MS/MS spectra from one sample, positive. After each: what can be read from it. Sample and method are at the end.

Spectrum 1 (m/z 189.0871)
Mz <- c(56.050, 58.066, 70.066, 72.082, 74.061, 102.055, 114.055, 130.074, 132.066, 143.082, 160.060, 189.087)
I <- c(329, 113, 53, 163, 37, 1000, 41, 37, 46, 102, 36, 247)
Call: Fragment formulas: 143.082 C6H11N2O2+, 102.055 C4H8NO2+, 72.082 C4H10N+, 70.066 C4H8N+, 58.066 C3H8N+, 56.050 C3H6N+. Composition C7H13N2O4+; not identified further. Class: Carboxylic acids and derivatives. Possibly formed in the source. RT 1.3 min.

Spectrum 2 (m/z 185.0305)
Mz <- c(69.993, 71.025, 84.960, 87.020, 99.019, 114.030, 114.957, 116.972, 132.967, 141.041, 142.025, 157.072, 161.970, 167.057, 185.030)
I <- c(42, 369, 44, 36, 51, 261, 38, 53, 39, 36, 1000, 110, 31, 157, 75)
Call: Fragment formulas: 142.025 C4H4N3O3+, 114.030 C3H4N3O2+, 99.019 C3H3N2O2+, 71.025 C2H3N2O+, 69.993 C2NO2+. Likely formula C5H4N4O4 ([M+H]+, ion C5H5N4O4+). Class: Imidazopyrimidines. RT 1.3 min.
Ranked candidates for C5H4N4O4 [M+H]+: 5-Hydroxyisourate, O=C1N=C(O)C2(O)NC(O)=NC2=N1: 0.36; 1,3,6,8-Tetraazaspiro[4.4]nonane-2,4,7,9-tetrone, O=C1NC(=O)C2(N1)NC(=O)NC2=O: 0.22; 4-hydroxy-3,9-dihydropurine-2,6,8-trione, O=C1N=C2C(=O)NC(=O)NC2(O)N1: 0.10; O=C1NC(=O)C23NC(=O)NC2(N1)O3: 0.07; 8,8-dihydroxy-3H-purine-2,6-dione, O=c1[nH]c(=O)c2c([nH]1)=NC(O)(O)N=2: 0.07; none of these: 0.18

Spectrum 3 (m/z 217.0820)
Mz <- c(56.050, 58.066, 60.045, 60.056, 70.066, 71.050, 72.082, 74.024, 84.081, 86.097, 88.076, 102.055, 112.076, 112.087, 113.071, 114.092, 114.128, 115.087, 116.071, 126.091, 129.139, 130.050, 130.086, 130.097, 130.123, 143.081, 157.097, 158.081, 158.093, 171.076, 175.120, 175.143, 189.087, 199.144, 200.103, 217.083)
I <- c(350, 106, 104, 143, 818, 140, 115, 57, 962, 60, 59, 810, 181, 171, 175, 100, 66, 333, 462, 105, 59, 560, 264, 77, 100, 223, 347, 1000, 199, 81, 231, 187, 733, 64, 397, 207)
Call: Main product ions: 158.081 C7H12NO3+, 102.055 C4H8NO2+, 84.081 C5H10N+, 70.066 C4H8N+. Composition C8H13N2O5+; not identified further. RT 1.2 min.
Ranked candidates for C8H14N2O6 [M+H-H2O]+: Ethylenediaminetriacetic acid, O=C(O)CNCCN(CC(=O)O)CC(=O)O: 0.15; none of these: 0.85

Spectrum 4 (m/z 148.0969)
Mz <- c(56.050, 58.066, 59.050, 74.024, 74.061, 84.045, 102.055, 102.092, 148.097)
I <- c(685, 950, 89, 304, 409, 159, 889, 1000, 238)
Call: Peaks explained: 102.092 C5H12NO+, 102.055 C4H8NO2+, 74.061 C3H8NO+, 74.024 C2H4NO2+, 58.066 C3H8N+, 56.050 C3H6N+. Composition C6H14NO3+; not identified further. Class: Carboxylic acids and derivatives. RT 1.3 min.

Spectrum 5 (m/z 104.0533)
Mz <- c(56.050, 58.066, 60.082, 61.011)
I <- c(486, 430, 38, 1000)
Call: Peaks explained: 61.011 C2H5S+, 58.066 C3H8N+, 56.050 C3H6N+. Composition C4H10NS+; not identified further. Possibly formed in the source. RT 1.3 min.

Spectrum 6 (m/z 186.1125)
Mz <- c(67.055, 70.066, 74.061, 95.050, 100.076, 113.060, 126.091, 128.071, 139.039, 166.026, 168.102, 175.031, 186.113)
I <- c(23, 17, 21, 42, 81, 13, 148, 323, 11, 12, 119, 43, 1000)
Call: Fragment formulas: 168.102 C9H14NO2+, 128.071 C6H10NO2+, 126.091 C7H12NO+, 100.076 C5H10NO+, 95.050 C6H7O+, 67.055 C5H7+. Composition C9H16NO3+; not identified further. RT 1.2 min.

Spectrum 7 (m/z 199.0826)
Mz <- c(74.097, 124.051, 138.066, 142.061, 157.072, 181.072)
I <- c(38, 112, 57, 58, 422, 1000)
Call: Main product ions: 181.072 C7H9N4O2+, 157.072 C5H9N4O2+. Likely formula C7H10N4O3 ([M+H]+, ion C7H11N4O3+). RT 1.3 min.
Ranked candidates for C7H10N4O3 [M+H]+: 5-Acetylamino-6-amino-3-methyluracil, CC(=O)Nc1c(N)[nH]c(=O)n(C)c1=O: 0.30; 6-amino-5[N-methylformylamino]-1-methyluracil, CC(=O)Nc1c(O)nc(=O)n(C)c1N: 0.05; 2-hydroxy-1,7-dimethyl-3,9-dihydro-2H-purine-6,8-dione, CN1C(=O)c2c([nH]c(=O)n2C)NC1O: 0.04; none of these: 0.61

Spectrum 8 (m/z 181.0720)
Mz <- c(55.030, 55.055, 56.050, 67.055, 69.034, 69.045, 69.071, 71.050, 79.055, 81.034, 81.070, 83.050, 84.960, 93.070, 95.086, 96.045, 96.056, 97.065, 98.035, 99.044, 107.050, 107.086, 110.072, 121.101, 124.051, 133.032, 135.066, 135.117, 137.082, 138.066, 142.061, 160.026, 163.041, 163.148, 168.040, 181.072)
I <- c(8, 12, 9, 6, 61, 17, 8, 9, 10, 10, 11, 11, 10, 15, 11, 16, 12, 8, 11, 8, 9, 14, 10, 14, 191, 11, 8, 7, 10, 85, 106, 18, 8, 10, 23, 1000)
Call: Fragments: 142.061 C5H8N3O2+, 124.051 C5H6N3O+. Likely formula C7H8N4O2 ([M+H]+, ion C7H9N4O2+). RT 1.2 min.
Ranked candidates for C7H8N4O2 [M+H]+: 1-methyl-8-methylidene-7,9-dihydro-3H-purine-2,6-dione, C=C1Nc2[nH]c(=O)n(C)c(=O)c2N1: 0.10; Paraxanthine, Cn1c(O)nc2ncn(C)c2c1=O: 0.08; Theophylline, Cn1c(=O)c2[nH]cnc2n(C)c1=O: 0.05; 1,9-dimethyl-3H-purine-2,6-dione, Cn1c(=O)[nH]c2c(ncn2C)c1=O: 0.03; none of these: 0.74

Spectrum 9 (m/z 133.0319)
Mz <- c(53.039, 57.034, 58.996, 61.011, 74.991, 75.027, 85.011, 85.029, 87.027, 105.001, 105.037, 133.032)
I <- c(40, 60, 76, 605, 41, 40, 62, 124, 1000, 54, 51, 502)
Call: Main product ions: 87.027 C4H7S+, 61.011 C2H5S+. Likely formula C5H8O2S ([M+H]+, ion C5H9O2S+). RT 1.2 min.
Ranked candidates for C5H8O2S [M+H]+: 3-methylsulfanyloxolan-2-one, CSC1CCOC1=O: 0.42; none of these: 0.58

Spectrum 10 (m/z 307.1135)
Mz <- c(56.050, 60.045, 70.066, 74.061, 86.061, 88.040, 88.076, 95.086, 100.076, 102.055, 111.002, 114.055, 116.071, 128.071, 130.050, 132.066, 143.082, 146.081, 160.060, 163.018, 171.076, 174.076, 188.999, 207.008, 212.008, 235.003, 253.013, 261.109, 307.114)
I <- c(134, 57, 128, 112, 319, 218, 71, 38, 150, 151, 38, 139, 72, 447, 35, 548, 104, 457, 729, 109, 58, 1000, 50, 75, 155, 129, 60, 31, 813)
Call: Likely formula C11H18N2O8 ([M+H]+, ion C11H19N2O8+). Class: Carboxylic acids and derivatives. RT 1.3 min.
Ranked candidates for C11H18N2O8 [M+H]+: CC(C(=O)O)N(CCN(CC(=O)O)CC(=O)O)CC(=O)O: 0.14; COC(=O)CN(CCN(CC(=O)O)CC(=O)O)CC(=O)O (in silico): 0.04; CC(CN(CC(=O)O)CC(=O)O)N(CC(=O)O)CC(=O)O: 0.03; none of these: 0.79

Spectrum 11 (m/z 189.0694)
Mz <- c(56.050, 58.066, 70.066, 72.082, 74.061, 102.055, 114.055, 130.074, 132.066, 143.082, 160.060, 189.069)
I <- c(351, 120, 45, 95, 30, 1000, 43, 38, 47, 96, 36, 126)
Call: Composition C7H13N2O2S+; not identified further. This ion alone may not settle the call. RT 1.3 min.

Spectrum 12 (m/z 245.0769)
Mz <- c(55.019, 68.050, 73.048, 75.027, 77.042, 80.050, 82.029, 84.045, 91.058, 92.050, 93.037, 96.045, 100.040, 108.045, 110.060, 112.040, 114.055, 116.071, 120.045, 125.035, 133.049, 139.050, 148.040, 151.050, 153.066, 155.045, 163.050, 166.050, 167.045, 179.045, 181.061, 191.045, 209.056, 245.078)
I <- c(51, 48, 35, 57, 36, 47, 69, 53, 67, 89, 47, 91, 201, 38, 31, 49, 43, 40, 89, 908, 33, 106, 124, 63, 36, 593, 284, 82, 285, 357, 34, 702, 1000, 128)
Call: Losses: H4O2 (two waters) to 209.056. Neutral formula C9H12N2O6 ([M+H]+); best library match Pseudouridine, SMILES OCC1OC(c2cnc(O)nc2O)C(O)C1O. RT 1.2 min.

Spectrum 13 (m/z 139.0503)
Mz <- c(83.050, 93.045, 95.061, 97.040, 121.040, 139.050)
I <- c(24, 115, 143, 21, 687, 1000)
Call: Neutral losses: H2O (water) to 121.040, CO2 (carbon dioxide) to 95.061. [M+H]+, C6H6N2O2, C(=Cc1c[nH]cn1)C(=O)O, Urocanic acid [level 2]. RT 1.2 min.

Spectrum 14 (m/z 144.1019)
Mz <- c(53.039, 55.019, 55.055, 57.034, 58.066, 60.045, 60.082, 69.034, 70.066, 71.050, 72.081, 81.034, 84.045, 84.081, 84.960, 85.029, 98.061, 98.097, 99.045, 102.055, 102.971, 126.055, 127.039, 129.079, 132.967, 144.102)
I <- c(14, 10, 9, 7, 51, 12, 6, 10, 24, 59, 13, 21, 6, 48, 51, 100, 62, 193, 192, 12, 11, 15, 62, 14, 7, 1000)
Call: Assigned ions: 99.045 C5H7O2+, 98.097 C6H12N+, 85.029 C4H5O2+. Composition C7H14NO2+; not identified further. RT 1.3 min.

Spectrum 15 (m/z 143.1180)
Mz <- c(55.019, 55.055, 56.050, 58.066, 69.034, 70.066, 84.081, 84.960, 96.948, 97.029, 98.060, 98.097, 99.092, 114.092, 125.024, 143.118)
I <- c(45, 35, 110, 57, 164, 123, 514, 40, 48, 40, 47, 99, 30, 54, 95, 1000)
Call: Assigned ions: 84.081 C5H10N+, 70.066 C4H8N+, 69.034 C4H5O+. Composition C7H15N2O+; not identified further. RT 1.1 min.
Ranked candidates for C7H16N2O2 [M+H-H2O]+: N-Methyllysine, CNCCCCC(N)C(=O)O: 0.30; none of these: 0.70

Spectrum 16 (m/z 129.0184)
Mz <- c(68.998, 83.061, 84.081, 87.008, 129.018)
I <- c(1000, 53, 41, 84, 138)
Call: Composition C5H5O4+; not identified further. This ion alone may not settle the call. RT 1.3 min.

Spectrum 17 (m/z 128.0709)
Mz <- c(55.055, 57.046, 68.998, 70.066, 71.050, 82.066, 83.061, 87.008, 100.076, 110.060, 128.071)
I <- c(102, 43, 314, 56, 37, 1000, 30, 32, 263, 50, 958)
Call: Fragments: 110.060 C6H8NO+, 100.076 C5H10NO+, 82.066 C5H8N+, 70.066 C4H8N+, 68.998 C3HO2+, 55.055 C4H7+. Composition C6H10NO2+; not identified further. RT 1.3 min.

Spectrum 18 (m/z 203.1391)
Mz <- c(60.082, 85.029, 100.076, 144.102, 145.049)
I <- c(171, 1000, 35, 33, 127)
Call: Main product ions: 85.029 C4H5O2+, 60.082 C3H10N+. Composition C9H19N2O3+; not identified further. RT 1.2 min.
Ranked candidates for C9H19N2O3 [M]+: 3-acetamido-4-(trimethylazaniumyl)butanoate, CC(=O)NC(CC(=O)O)C[N+](C)(C)C: 0.07; (2-acetyloxy-4-amino-4-oxobutyl)-trimethylazanium, CC(=O)OC(CC(N)=O)C[N+](C)(C)C: 0.04; none of these: 0.89

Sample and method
Source: Homo sapiens
Study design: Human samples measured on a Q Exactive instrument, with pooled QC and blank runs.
Sample metadata: method: Q Exactive
Data set: data grenoble-08-06-2020-blabla
Repository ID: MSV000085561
